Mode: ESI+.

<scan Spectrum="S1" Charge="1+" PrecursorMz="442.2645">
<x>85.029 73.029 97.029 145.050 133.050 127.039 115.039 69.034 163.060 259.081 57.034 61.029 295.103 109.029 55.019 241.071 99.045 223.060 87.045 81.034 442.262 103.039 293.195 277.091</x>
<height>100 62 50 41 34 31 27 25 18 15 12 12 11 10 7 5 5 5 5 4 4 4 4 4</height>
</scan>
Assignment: Level 2: 2-octoxy-6-[[(2S,3R,4S,5R)-3,4,5-trihydroxyoxan-2-yl]oxymethyl]oxane-3,4,5-triol | C19H36O10 | [M+NH4]+ | CCCCCCCCOC1OC(COC2OCC(O)C(O)C2O)C(O)C(O)C1O Stereochemistry is not determined. Class: Lipids and lipid-like molecules > Fatty Acyls. Collision energy 27.5.
Peaks:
- 55.019: C3H3O+
- 57.034: C3H5O+
- 61.029: C2H5O2+
- 69.034: C4H5O+
- 73.029: C3H5O2+
- 81.034: C5H5O+
- 85.029: C4H5O2+
- 87.045: C4H7O2+
- 97.029: C5H5O2+
- 99.045: C5H7O2+
- 103.039: C4H7O3+
- 109.029: C6H5O2+
- 115.039: C5H7O3+
- 127.039: C6H7O3+
- 133.050: C5H9O4+
- 145.050: C6H9O4+
- 163.060: C6H11O5+
- 223.060: C11H11O5+
- 241.071: C11H13O6+
- 442.262: C19H40NO10+ (precursor)

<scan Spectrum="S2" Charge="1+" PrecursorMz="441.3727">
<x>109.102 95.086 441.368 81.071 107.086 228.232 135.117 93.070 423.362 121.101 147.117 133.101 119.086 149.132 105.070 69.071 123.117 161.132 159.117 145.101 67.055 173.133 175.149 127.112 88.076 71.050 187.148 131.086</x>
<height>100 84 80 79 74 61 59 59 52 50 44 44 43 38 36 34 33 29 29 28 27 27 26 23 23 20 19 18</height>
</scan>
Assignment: C30H52O4, seen as [M+H-2H2O]+. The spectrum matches Protopanaxatriol, CC(C)=CCCC(C)(O)C1CCC2(C)C1C(O)CC1C3(C)CCC(O)C(C)(C)C3C(O)CC12C (MSI level 2). (Lipids and lipid-like molecules > Prenol lipids). Collision energy 27.5.
Peaks:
- 67.055: C5H7+
- 69.071: C5H9+ (*CC=C(C)C)
- 81.071: C6H9+
- 93.070: C7H9+
- 95.086: C7H11+
- 105.070: C8H9+
- 107.086: C8H11+
- 109.102: C8H13+
- 119.086: C9H11+
- 121.101: C9H13+
- 123.117: C9H15+
- 131.086: C10H11+
- 133.101: C10H13+
- 135.117: C10H15+
- 145.101: C11H13+
- 147.117: C11H15+
- 149.132: C11H17+
- 159.117: C12H15+
- 161.132: C12H17+
- 173.133: C13H17+
- 175.149: C13H19+
- 187.148: C14H19+

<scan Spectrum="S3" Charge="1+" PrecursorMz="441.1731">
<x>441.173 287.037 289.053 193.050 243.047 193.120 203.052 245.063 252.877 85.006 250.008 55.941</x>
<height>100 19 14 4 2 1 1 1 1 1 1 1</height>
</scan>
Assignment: C19H30NaO10+; most likely C19H30O10 as [M+Na]+. No structure assigned. Confidence 0.96. Collision energy 27.5.
Peaks:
- 193.050: C10H9O4+
- 193.120: C10H18NaO2+
- 203.052: C6H12NaO6+
- 243.047: C8H12NaO7+
- 245.063: C8H14NaO7+
- 287.037: C9H12NaO9+
- 289.053: C9H14NaO9+
- 441.173: C19H30NaO10+ (precursor)

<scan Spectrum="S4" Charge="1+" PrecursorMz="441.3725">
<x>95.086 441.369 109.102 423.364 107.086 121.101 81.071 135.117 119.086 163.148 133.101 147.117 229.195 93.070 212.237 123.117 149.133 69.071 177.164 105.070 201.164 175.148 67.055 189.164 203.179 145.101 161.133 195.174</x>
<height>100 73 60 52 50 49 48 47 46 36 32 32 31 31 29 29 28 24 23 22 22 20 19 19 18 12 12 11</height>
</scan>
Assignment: Level 3: C30H48O2 | [M+H]+ | 22-Hydoxy-2-hopen-1-one or isomer | CC(C)(O)C1CCC2(C)C1CCC1(C)C2CCC2C3(C)C(=O)C=CC(C)(C)C3CCC21C Could also be Soyaspongenol C (CC1(C)C=CC2(C)CCC3(C)C(=CCC4C5(C)CCC(O)C(C)(CO)C5CCC43C)C2C1). Collision energy 27.5.
Peaks:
- 67.055: C5H7+
- 69.071: C5H9+
- 81.071: C6H9+
- 93.070: C7H9+
- 95.086: C7H11+
- 105.070: C8H9+
- 107.086: C8H11+
- 109.102: C8H13+
- 119.086: C9H11+
- 121.101: C9H13+
- 123.117: C9H15+
- 133.101: C10H13+
- 135.117: C10H15+
- 145.101: C11H13+
- 147.117: C11H15+
- 149.133: C11H17+
- 161.133: C12H17+
- 163.148: C12H19+
- 175.148: C13H19+
- 177.164: C13H21+
- 189.164: C14H21+
- 201.164: C15H21+
- 203.179: C15H23+
- 423.364: C30H47O+ (loss of H2O)
- 441.369: C30H49O2+ (precursor)

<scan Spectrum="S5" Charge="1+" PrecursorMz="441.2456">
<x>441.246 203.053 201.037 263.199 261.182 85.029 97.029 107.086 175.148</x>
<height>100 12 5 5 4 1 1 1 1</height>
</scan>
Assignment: C21H38NaO8+; most likely C21H38O8 as [M+Na]+. No structure assigned. Confidence 0.98. Collision energy 27.5.
Peaks:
- 85.029: C4H5O2+
- 97.029: C5H5O2+
- 107.086: C8H11+
- 175.148: C13H19+
- 201.037: C6H10NaO6+
- 203.053: C6H12NaO6+
- 261.182: C15H26NaO2+
- 263.199: C15H28NaO2+
- 441.246: C21H38NaO8+ (precursor)

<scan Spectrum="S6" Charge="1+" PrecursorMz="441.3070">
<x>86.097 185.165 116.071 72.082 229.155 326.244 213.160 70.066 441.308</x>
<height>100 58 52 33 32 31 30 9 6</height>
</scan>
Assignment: C22H41N4O5+; most likely C22H40N4O5 as [M+H]+. No structure assigned. Likely class: Polypeptides. Confidence 0.96. Collision energy 27.5.
Peaks:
- 70.066: C4H8N+
- 72.082: C4H10N+
- 86.097: C5H12N+
- 116.071: C5H10NO2+
- 185.165: C10H21N2O+
- 213.160: C11H21N2O2+
- 229.155: C11H21N2O3+
- 326.244: C17H32N3O3+
- 441.308: C22H41N4O5+ (precursor)

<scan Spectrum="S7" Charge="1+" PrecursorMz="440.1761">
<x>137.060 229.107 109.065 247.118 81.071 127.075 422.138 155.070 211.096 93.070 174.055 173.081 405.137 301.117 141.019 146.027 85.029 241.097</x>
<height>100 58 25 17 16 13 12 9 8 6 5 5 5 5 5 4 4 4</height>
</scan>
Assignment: The ion is C17H30NO12+. Confidence 0.99. Collision energy 27.5.
Peaks:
- 81.071: C6H9+
- 93.070: C7H9+
- 109.065: C7H9O+
- 127.075: C7H11O2+
- 137.060: C8H9O2+
- 141.019: C6H5O4+
- 155.070: C8H11O3+
- 173.081: C8H13O4+
- 174.055: C10H8NO2+
- 211.096: C11H15O4+
- 229.107: C11H17O5+
- 247.118: C11H19O6+

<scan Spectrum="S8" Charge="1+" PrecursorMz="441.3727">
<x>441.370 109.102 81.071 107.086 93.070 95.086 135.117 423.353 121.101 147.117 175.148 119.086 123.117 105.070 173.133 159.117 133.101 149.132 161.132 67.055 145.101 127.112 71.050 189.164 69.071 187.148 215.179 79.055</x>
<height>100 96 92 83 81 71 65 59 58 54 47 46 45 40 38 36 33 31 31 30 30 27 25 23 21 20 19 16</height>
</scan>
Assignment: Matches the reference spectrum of Protopanaxatriol. Formula C30H52O4, ion [M+H-2H2O]+, structure CC(C)=CCCC(C)(O)C1CCC2(C)C1C(O)CC1C3(C)CCC(O)C(C)(C)C3C(O)CC12C. Collision energy 27.5.
Peaks:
- 67.055: C5H7+
- 69.071: C5H9+ (*CC=C(C)C)
- 79.055: C6H7+
- 81.071: C6H9+
- 93.070: C7H9+
- 95.086: C7H11+
- 105.070: C8H9+
- 107.086: C8H11+
- 109.102: C8H13+
- 119.086: C9H11+
- 121.101: C9H13+
- 123.117: C9H15+
- 133.101: C10H13+
- 135.117: C10H15+
- 145.101: C11H13+
- 147.117: C11H15+
- 149.132: C11H17+
- 159.117: C12H15+
- 161.132: C12H17+
- 173.133: C13H17+
- 175.148: C13H19+
- 187.148: C14H19+
- 189.164: C14H21+
- 441.370: C30H49O2+ (precursor)

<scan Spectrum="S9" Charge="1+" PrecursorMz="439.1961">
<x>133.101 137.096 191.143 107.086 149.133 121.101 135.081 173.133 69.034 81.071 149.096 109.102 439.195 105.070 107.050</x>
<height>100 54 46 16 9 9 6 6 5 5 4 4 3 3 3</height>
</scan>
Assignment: The ion is C22H31O9+. Confidence 0.94. Collision energy 27.5.
Peaks:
- 69.034: C4H5O+
- 81.071: C6H9+
- 107.086: C8H11+
- 109.102: C8H13+
- 121.101: C9H13+
- 133.101: C10H13+
- 135.081: C9H11O+
- 137.096: C9H13O+
- 149.096: C10H13O+
- 149.133: C11H17+
- 173.133: C13H17+
- 191.143: C13H19O+
- 439.195: C22H31O9+ (precursor)

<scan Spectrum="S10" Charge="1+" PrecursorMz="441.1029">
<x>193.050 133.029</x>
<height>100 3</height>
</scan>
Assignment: C19H21O12+; most likely C19H20O12 as [M+H]+. No structure assigned. Confidence 0.99. Collision energy 27.5.
Peaks:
- 193.050: C10H9O4+

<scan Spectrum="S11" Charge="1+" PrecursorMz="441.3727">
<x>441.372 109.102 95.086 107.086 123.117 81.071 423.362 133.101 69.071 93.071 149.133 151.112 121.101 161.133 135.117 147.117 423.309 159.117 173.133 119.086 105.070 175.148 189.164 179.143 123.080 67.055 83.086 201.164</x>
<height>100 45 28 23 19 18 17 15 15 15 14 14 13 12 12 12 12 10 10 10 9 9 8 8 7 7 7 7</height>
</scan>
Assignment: C30H49O2+; most likely C30H48O2 as [M+H]+. No structure assigned. Likely class: Prenol lipids. Confidence 0.82. Collision energy 27.5.
Chance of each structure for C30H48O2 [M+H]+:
- allobetulone, CC1(C)CCC23CCC4(C)C(CCC5C6(C)CCC(=O)C(C)(C)C6CCC54C)C2C1OC3, p=0.08
- Canophyllal, CC1C(=O)CCC2C1(C)CCC1C2(C)CCC2(C)C3CC(C)(C)CCC3(C=O)CCC12C, p=0.06
- other, p=0.86
Peaks:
- 67.055: C5H7+
- 69.071: C5H9+
- 81.071: C6H9+
- 83.086: C6H11+
- 93.071: C7H9+
- 95.086: C7H11+
- 105.070: C8H9+
- 107.086: C8H11+
- 109.102: C8H13+
- 119.086: C9H11+
- 121.101: C9H13+
- 123.080: C8H11O+
- 123.117: C9H15+
- 133.101: C10H13+
- 135.117: C10H15+
- 147.117: C11H15+
- 149.133: C11H17+
- 151.112: C10H15O+
- 159.117: C12H15+
- 161.133: C12H17+
- 173.133: C13H17+
- 175.148: C13H19+
- 179.143: C12H19O+
- 189.164: C14H21+
- 201.164: C15H21+
- 423.362: C30H47O+ (loss of H2O)
- 441.372: C30H49O2+ (precursor)

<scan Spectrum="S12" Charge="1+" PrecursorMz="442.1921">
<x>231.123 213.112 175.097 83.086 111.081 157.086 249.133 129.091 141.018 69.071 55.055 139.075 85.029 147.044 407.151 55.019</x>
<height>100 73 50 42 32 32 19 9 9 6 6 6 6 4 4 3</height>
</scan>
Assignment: C17H32NO12+; most likely C17H28O12 as [M+NH4]+. No structure assigned. Confidence 0.99. Collision energy 27.5.
Peaks:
- 55.055: C4H7+
- 69.071: C5H9+
- 83.086: C6H11+
- 85.029: C4H5O2+
- 111.081: C7H11O+
- 129.091: C7H13O2+
- 139.075: C8H11O2+
- 141.018: C6H5O4+
- 147.044: C9H7O2+
- 157.086: C8H13O3+
- 175.097: C8H15O4+
- 213.112: C11H17O4+
- 231.123: C11H19O5+
- 249.133: C11H21O6+

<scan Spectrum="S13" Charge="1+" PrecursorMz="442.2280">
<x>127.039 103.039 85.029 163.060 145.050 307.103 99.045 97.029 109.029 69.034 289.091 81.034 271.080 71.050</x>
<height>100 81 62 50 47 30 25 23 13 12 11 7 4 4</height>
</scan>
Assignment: C18H36NO11+; most likely C18H32O11 as [M+NH4]+. No structure assigned. Confidence 0.99. Collision energy 27.5.
Peaks:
- 69.034: C4H5O+
- 71.050: C4H7O+
- 81.034: C5H5O+
- 85.029: C4H5O2+
- 97.029: C5H5O2+
- 99.045: C5H7O2+
- 103.039: C4H7O3+
- 109.029: C6H5O2+
- 127.039: C6H7O3+
- 145.050: C6H9O4+
- 163.060: C6H11O5+

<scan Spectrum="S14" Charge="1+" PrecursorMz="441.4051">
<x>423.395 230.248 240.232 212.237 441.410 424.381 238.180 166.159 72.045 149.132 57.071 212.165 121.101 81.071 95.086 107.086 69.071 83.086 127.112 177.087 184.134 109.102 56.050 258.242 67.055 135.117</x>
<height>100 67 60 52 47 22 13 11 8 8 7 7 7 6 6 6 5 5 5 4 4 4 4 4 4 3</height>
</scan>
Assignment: C26H53N2O3+; most likely C26H52N2O3 as [M+H]+. No structure assigned. Confidence 0.87. Collision energy 27.5.
Peaks:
- 57.071: C4H9+
- 69.071: C5H9+
- 72.045: C3H6NO+
- 81.071: C6H9+
- 83.086: C6H11+
- 95.086: C7H11+
- 107.086: C8H11+
- 109.102: C8H13+
- 121.101: C9H13+
- 127.112: C8H15O+
- 149.132: C11H17+
- 166.159: C11H20N+
- 184.134: C10H18NO2+
- 212.165: C12H22NO2+
- 212.237: C14H30N+
- 230.248: C14H32NO+
- 238.180: C14H24NO2+
- 240.232: C15H30NO+
- 423.395: C26H51N2O2+ (loss of H2O)
- 424.381: C26H50NO3+ (loss of NH3)
- 441.410: C26H53N2O3+ (precursor)

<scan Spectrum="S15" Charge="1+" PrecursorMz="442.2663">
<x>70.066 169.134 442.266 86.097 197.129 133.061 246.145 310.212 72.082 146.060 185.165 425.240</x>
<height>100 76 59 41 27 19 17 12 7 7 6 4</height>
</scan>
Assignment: C20H36N5O6+; most likely C20H35N5O6 as [M+H]+. No structure assigned. Likely class: Polypeptides. Confidence 0.99. Collision energy 27.5.
Chance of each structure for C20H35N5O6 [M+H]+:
- CC(C)CC(NC(=O)C(NC(=O)C1CCCN1)C(C)C)C(=O)NC(CC(N)=O)C(=O)O (in silico), p=0.10
- CCC(C)C(NC(=O)C(NC(=O)C1CCCN1)C(C)C)C(=O)NC(CC(N)=O)C(=O)O (in silico), p=0.05
- other, p=0.85
Peaks:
- 70.066: C4H8N+
- 72.082: C4H10N+
- 86.097: C5H12N+
- 133.061: C4H9N2O3+
- 146.060: C9H8NO+
- 169.134: C9H17N2O+
- 185.165: C10H21N2O+
- 197.129: C10H17N2O2+
- 246.145: C10H20N3O4+
- 310.212: C16H28N3O3+
- 425.240: C20H33N4O6+ (loss of NH3)
- 442.266: C20H36N5O6+ (precursor)

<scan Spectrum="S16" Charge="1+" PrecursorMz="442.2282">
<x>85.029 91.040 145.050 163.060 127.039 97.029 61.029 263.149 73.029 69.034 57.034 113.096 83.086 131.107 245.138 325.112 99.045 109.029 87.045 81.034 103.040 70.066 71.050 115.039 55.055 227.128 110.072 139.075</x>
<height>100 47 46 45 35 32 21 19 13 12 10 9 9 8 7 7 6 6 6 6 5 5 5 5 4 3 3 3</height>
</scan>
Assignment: C18H36NO11+; most likely C18H32O11 as [M+NH4]+. No structure assigned. Likely class: Fatty Acyls. Confidence 0.96. Collision energy 27.5.
Peaks:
- 57.034: C3H5O+
- 61.029: C2H5O2+
- 69.034: C4H5O+
- 71.050: C4H7O+
- 73.029: C3H5O2+
- 81.034: C5H5O+
- 83.086: C6H11+
- 85.029: C4H5O2+
- 87.045: C4H7O2+
- 91.040: C3H7O3+
- 97.029: C5H5O2+
- 99.045: C5H7O2+
- 103.040: C4H7O3+
- 109.029: C6H5O2+
- 113.096: C7H13O+
- 115.039: C5H7O3+
- 127.039: C6H7O3+
- 131.107: C7H15O2+
- 145.050: C6H9O4+
- 163.060: C6H11O5+
- 245.138: C12H21O5+
- 263.149: C12H23O6+
- 325.112: C12H21O10+

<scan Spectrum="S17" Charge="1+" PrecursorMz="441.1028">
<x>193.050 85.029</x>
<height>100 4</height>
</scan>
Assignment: C19H21O12+; most likely C19H20O12 as [M+H]+. No structure assigned. Confidence 0.99. Collision energy 27.5.
Peaks:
- 193.050: C10H9O4+

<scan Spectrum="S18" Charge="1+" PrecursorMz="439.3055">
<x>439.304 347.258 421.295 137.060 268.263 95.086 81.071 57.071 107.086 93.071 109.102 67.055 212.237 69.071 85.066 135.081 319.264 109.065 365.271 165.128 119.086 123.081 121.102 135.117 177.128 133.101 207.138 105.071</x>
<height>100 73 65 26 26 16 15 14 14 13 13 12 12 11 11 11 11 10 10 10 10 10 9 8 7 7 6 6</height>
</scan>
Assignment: The ion is C25H43O6+. Confidence 0.99. Collision energy 27.5.
Peaks:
- 57.071: C4H9+
- 67.055: C5H7+
- 69.071: C5H9+
- 81.071: C6H9+
- 85.066: C5H9O+
- 93.071: C7H9+
- 95.086: C7H11+
- 105.071: C8H9+
- 107.086: C8H11+
- 109.065: C7H9O+
- 109.102: C8H13+
- 119.086: C9H11+
- 121.102: C9H13+
- 123.081: C8H11O+
- 133.101: C10H13+
- 135.081: C9H11O+
- 135.117: C10H15+
- 137.060: C8H9O2+
- 165.128: C11H17O+
- 177.128: C12H17O+
- 207.138: C13H19O2+
- 319.264: C21H35O2+
- 347.258: C22H35O3+ (loss of C3H8O3)
- 365.271: C22H37O4+ (loss of C3H6O2)
- 421.295: C25H41O5+ (loss of H2O)
- 439.304: C25H43O6+ (precursor)

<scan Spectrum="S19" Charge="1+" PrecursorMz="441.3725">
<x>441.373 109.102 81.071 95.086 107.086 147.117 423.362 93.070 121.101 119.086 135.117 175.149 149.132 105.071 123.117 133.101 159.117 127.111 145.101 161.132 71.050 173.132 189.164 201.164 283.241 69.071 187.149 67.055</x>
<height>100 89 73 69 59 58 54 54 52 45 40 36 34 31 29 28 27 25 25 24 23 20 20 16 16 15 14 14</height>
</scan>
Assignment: The ion is C30H49O2+. Likely class: Prenol lipids. Confidence 1.00. Collision energy 27.5.
Chance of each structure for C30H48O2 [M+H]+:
- allobetulone, CC1(C)CCC23CCC4(C)C(CCC5C6(C)CCC(=O)C(C)(C)C6CCC54C)C2C1OC3, p=0.08
- Betulinaldehyde, C=C(C)C1CCC2(C=O)CCC3(C)C(CCC4C5(C)CCC(O)C(C)(C)C5CCC43C)C12, p=0.04
- CC1(C)CCC23CCC4(C)C(CCC5C6(C)C(=O)CCC(C)(C)C6CCC54C)C2C1OC3, p=0.04
- C=C(C=O)C1CCC2(C)CCC3(C)C(CCC4C5(C)CCC(O)C(C)(C)C5CCC43C)C12, p=0.03
- other, p=0.81
Peaks:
- 67.055: C5H7+
- 69.071: C5H9+
- 71.050: C4H7O+
- 81.071: C6H9+
- 93.070: C7H9+
- 95.086: C7H11+
- 105.071: C8H9+
- 107.086: C8H11+
- 109.102: C8H13+
- 119.086: C9H11+
- 121.101: C9H13+
- 123.117: C9H15+
- 127.111: C8H15O+
- 133.101: C10H13+
- 135.117: C10H15+
- 145.101: C11H13+
- 147.117: C11H15+
- 149.132: C11H17+
- 159.117: C12H15+
- 161.132: C12H17+
- 173.132: C13H17+
- 175.149: C13H19+
- 187.149: C14H19+
- 189.164: C14H21+
- 201.164: C15H21+
- 423.362: C30H47O+ (loss of H2O)
- 441.373: C30H49O2+ (precursor)

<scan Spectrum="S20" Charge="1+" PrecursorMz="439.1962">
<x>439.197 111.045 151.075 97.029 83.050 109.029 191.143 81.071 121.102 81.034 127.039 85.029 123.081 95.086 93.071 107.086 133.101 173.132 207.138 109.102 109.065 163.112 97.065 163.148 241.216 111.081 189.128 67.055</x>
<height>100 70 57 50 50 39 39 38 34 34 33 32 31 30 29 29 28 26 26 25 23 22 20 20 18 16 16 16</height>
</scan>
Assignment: The ion is C22H31O9+. Confidence 0.96. Collision energy 27.5.
Peaks:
- 67.055: C5H7+
- 81.034: C5H5O+
- 81.071: C6H9+
- 83.050: C5H7O+
- 85.029: C4H5O2+
- 93.071: C7H9+
- 95.086: C7H11+
- 97.029: C5H5O2+
- 97.065: C6H9O+
- 107.086: C8H11+
- 109.029: C6H5O2+
- 109.065: C7H9O+
- 109.102: C8H13+
- 111.045: C6H7O2+
- 111.081: C7H11O+
- 121.102: C9H13+
- 123.081: C8H11O+
- 127.039: C6H7O3+
- 133.101: C10H13+
- 151.075: C9H11O2+
- 163.112: C11H15O+
- 163.148: C12H19+
- 173.132: C13H17+
- 189.128: C13H17O+
- 191.143: C13H19O+
- 207.138: C13H19O2+
- 439.197: C22H31O9+ (precursor)

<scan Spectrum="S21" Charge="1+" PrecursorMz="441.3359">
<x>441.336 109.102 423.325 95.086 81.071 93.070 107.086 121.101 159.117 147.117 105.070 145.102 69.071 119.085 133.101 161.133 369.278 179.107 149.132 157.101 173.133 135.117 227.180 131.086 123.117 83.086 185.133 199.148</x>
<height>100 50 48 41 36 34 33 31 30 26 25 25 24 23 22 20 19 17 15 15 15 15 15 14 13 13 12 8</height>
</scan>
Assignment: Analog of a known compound (C=C(C)C1CCC2(COC(C)=O)CCC3(C)C(CCC4C5(C)CCC(=O)C(C)(C)C5CCC43C)C12); mass difference -42.0470, -C3H6. Formula C29H44O3, [M+H]+. The formula is firmer than the structure. Collision energy 27.5.
Peaks:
- 69.071: C5H9+
- 81.071: C6H9+
- 83.086: C6H11+
- 93.070: C7H9+
- 95.086: C7H11+
- 105.070: C8H9+
- 107.086: C8H11+
- 109.102: C8H13+
- 119.085: C9H11+
- 121.101: C9H13+
- 123.117: C9H15+
- 131.086: C10H11+
- 133.101: C10H13+
- 135.117: C10H15+
- 145.102: C11H13+
- 147.117: C11H15+
- 149.132: C11H17+
- 157.101: C12H13+
- 159.117: C12H15+
- 161.133: C12H17+
- 173.133: C13H17+
- 185.133: C14H17+
- 199.148: C15H19+
- 227.180: C17H23+
- 423.325: C29H43O2+ (loss of H2O)
- 441.336: C29H45O3+ (precursor)

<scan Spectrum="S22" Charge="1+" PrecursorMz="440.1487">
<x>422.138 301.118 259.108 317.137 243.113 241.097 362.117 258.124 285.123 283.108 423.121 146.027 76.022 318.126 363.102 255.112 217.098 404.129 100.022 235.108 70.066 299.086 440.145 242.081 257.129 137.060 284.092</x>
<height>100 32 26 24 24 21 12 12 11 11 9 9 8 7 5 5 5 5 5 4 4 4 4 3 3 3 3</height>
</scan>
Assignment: C19H26N3O7S+; most likely C19H25N3O7S as [M+H]+. No structure assigned. Confidence 0.80. Collision energy 27.5.
Peaks:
- 76.022: C2H6NS+
- 100.022: C4H6NS+
- 146.027: C5H8NO2S+
- 217.098: C12H13N2O2+
- 235.108: C12H15N2O3+
- 241.097: C14H13N2O2+
- 243.113: C14H15N2O2+
- 258.124: C14H16N3O2+
- 259.108: C14H15N2O3+
- 283.108: C16H15N2O3+
- 285.123: C16H17N2O3+
- 301.118: C16H17N2O4+
- 317.137: C16H19N3O4+•
- 362.117: C17H20N3O4S+ (loss of C2H6O3)
- 363.102: C17H19N2O5S+ (loss of C2H7NO2)
- 404.129: C19H22N3O5S+ (loss of 2 H2O)
- 422.138: C19H24N3O6S+ (loss of H2O)
- 440.145: C19H26N3O7S+ (precursor)

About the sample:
Study organism: Astragalus membranaceus
MS platform: Q Exactive
Title: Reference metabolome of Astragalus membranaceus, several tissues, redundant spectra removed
